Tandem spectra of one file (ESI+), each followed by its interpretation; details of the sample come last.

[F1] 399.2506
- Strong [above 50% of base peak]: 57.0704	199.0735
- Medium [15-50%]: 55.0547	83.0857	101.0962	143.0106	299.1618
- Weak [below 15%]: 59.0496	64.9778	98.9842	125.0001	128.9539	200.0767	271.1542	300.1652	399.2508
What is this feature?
Best structure, with high confidence: Tri(butoxyethyl)phosphate, CCCCOCCOP(=O)(OCCOCCCC)OCCOCCCC (C18H39O7P, [M+H]+). Likely class: Organic phosphoric acids and derivatives. It comes off at 335 s.
Ranked candidates for C18H39O7P [M+H]+: Tri(butoxyethyl)phosphate, CCCCOCCOP(=O)(OCCOCCCC)OCCOCCCC, p=96%; none of these, p=4%

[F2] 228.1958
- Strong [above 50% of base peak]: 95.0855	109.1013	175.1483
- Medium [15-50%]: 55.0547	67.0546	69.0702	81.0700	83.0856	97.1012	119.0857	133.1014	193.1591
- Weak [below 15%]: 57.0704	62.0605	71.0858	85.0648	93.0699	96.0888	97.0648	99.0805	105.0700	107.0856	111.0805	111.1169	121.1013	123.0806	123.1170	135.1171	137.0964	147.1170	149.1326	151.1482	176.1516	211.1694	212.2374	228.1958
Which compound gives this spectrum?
Composition C13H26NO2+; not identified further. Likely class: Fatty Acyls. It comes off at 253 s.

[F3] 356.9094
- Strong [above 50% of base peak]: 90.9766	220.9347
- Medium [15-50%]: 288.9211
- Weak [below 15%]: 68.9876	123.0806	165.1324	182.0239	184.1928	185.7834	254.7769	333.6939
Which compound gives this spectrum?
Unassigned. It comes off at 307 s.

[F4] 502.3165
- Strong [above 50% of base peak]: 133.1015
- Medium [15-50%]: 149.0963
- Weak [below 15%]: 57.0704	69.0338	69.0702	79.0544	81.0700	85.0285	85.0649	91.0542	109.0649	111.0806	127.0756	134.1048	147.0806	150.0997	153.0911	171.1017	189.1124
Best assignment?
C29H40O6, [M+NH4]+: CCCc1ccc(C2OC(C(O)CO)C3OC(c4ccc(CCC)cc4)OC(CCC)C3O2)cc1 or an isomer (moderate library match). Belongs to Benzenoids > Benzene and substituted derivatives. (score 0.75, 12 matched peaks). It comes off at 378 s.

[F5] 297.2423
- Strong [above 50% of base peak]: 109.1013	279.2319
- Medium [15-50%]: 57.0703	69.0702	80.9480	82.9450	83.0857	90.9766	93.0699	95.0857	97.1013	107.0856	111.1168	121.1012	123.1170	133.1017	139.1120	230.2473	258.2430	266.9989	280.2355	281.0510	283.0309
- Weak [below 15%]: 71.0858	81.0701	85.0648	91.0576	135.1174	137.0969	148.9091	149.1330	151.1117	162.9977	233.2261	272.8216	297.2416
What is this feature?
Composition C18H33O3+; not identified further. It comes off at 326 s.

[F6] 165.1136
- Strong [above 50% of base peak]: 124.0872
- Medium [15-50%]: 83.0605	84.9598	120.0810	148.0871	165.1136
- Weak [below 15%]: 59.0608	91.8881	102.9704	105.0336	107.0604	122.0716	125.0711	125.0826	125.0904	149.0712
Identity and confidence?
Composition C8H13N4+; not identified further. It comes off at 387 s.

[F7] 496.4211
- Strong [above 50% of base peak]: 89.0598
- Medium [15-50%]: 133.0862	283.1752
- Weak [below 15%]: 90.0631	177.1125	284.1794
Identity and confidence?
Likely formula C26H54O7 ([M+NH4]+, ion C26H58NO7+). Likely class: Organooxygen compounds. It comes off at 397 s.
Ranked candidates for C26H54O7 [M+NH4]+: 3,6,9,12,15,18-Hexaoxadotriacontan-1-ol, CCCCCCCCCCCCCCOCCOCCOCCOCCOCCOCCO, p=30%; CCCCCCCCCCCCC(C)OCCOCCOCCOCCOCCOCCO (in silico), p=7%; none of these, p=63%

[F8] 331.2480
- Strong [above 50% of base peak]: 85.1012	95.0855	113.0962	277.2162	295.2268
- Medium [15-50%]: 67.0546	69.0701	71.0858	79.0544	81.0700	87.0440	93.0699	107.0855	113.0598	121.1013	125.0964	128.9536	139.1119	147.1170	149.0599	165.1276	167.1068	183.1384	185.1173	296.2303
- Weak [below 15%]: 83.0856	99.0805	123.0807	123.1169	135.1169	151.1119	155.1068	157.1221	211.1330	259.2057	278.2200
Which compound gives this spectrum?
Main product ions: 295.2268 C18H31O3+, 277.2162 C18H29O2+, 95.0855 C7H11+, 85.1012 C6H13+. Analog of FA 18:1;O2; mass difference +15.9949, +O. 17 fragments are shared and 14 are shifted. Ion C18H35O5+, neutral C18H34O5. Treat the relationship as a lead only. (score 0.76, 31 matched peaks). It comes off at 269 s.

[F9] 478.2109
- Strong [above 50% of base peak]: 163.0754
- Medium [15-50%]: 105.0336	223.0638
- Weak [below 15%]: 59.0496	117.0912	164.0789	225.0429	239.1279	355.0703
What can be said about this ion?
Unknown. It comes off at 375 s.

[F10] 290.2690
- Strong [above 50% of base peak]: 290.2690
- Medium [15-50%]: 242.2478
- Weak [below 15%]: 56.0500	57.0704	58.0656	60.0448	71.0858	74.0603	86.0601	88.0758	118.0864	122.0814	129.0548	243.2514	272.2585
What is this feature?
Peaks explained: 242.2478 C15H32NO+, 122.0814 C4H12NO3+, 74.0603 C3H8NO+. Composition C16H36NO3+; not identified further. Likely class: Organonitrogen compounds. It comes off at 256 s.

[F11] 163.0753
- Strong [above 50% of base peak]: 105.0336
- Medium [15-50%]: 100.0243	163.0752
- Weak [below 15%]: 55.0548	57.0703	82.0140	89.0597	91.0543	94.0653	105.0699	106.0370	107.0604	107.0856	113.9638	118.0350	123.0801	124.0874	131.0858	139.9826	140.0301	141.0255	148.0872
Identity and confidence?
Composition C10H11O2+; not identified further. It comes off at 272 s.
Ranked candidates: 3-hydroxypropyl benzoate, O=C(OCCCO)c1ccccc1 as [M+H-H2O]+, p=5%; Benzoylacetone, CC(=O)CC(=O)c1ccccc1 as [M+H]+, p=5%; Allyl benzoate, C=CCOC(=O)c1ccccc1 as [M+H]+, p=4%; none of these, p=86%

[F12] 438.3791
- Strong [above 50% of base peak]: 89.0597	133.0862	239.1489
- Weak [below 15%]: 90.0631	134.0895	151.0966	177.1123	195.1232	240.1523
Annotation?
Likely formula C23H48O6 ([M+NH4]+, ion C23H52NO6+). Likely class: Organooxygen compounds. It comes off at 379 s.
Ranked candidates for C23H48O6 [M+NH4]+: 2-[2-[2-[2-(2-tridecoxyethoxy)ethoxy]ethoxy]ethoxy]ethanol, CCCCCCCCCCCCCOCCOCCOCCOCCOCCO, p=13%; CCCCCCCCCCCC(C)OCCOCCOCCOCCOCCO (in silico), p=8%; CCCCCCCC(CCCCC)OCCOCCOCCOCCOCCO, p=3%; none of these, p=76%

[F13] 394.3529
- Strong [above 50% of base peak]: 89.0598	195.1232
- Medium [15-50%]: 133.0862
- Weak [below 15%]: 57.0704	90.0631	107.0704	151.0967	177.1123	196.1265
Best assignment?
Peaks explained: 195.1232 C8H19O5+, 151.0967 C6H15O4+, 107.0704 C4H11O3+. Likely formula C21H44O5 ([M+NH4]+, ion C21H48NO5+). Likely class: Organooxygen compounds. It comes off at 379 s.
Ranked candidates for C21H44O5 [M+NH4]+: 2-[2-[2-(2-tridecoxyethoxy)ethoxy]ethoxy]ethanol, CCCCCCCCCCCCCOCCOCCOCCOCCO, p=13%; 2-[2-[2-(2-tridecan-7-yloxyethoxy)ethoxy]ethoxy]ethanol, CCCCCCC(CCCCCC)OCCOCCOCCOCCO, p=6%; CCCCCCCCCCCC(C)OCCOCCOCCOCCO (in silico), p=4%; none of these, p=77%

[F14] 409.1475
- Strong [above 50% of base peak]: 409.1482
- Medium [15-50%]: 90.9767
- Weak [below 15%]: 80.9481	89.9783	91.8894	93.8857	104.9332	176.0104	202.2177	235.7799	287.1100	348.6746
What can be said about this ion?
No confident match or formula. It comes off at 334 s.

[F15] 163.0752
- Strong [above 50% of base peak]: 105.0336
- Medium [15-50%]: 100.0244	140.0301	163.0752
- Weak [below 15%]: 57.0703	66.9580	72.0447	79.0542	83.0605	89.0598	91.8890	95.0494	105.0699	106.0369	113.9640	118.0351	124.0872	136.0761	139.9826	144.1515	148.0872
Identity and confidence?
Fragment formulas: 105.0699 C8H9+, 105.0336 C7H5O+, 95.0494 C6H7O+. Composition C10H11O2+; not identified further. It comes off at 305 s.
Ranked candidates: 3-hydroxypropyl benzoate, O=C(OCCCO)c1ccccc1 as [M+H-H2O]+, p=5%; Benzoylacetone, CC(=O)CC(=O)c1ccccc1 as [M+H]+, p=5%; Allyl benzoate, C=CCOC(=O)c1ccccc1 as [M+H]+, p=4%; none of these, p=86%

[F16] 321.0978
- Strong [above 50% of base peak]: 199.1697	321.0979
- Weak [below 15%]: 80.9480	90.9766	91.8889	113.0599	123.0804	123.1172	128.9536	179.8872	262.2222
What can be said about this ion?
Unassigned. It comes off at 272 s.

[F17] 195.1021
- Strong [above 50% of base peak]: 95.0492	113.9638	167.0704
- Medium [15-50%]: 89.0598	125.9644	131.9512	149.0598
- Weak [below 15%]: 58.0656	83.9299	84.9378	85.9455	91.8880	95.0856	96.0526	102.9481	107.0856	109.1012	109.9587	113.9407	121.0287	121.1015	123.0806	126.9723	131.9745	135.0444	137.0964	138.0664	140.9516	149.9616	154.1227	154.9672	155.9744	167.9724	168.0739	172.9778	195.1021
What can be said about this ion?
Likely formula C11H14O3 ([M+H]+, ion C11H15O3+). It comes off at 293 s.
Ranked candidates for C11H14O3 [M+H]+: Ethyl 4-ethoxybenzoate, CCOC(=O)c1ccc(OCC)cc1, p=46%; none of these, p=54%

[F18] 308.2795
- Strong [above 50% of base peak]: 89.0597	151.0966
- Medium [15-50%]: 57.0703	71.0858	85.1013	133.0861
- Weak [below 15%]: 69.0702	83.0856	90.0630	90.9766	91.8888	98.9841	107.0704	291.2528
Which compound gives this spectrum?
Likely formula C16H34O4 ([M+NH4]+, ion C16H38NO4+). Likely class: Organooxygen compounds. It comes off at 324 s.
Ranked candidates for C16H34O4 [M+NH4]+: 2-[2-(2-decoxyethoxy)ethoxy]ethanol, CCCCCCCCCCOCCOCCOCCO, p=49%; 2-[2-[2-(8-methylnonoxy)ethoxy]ethoxy]ethanol, CC(C)CCCCCCCOCCOCCOCCO, p=14%; 2-[2-[2-(3-methylnonoxy)ethoxy]ethoxy]ethanol, CCCCCCC(C)CCOCCOCCOCCO, p=6%; 2-[2-[2-(7-methylnonoxy)ethoxy]ethoxy]ethanol, CCC(C)CCCCCCOCCOCCOCCO, p=4%; none of these, p=27%

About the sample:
This injection: blank or medium control
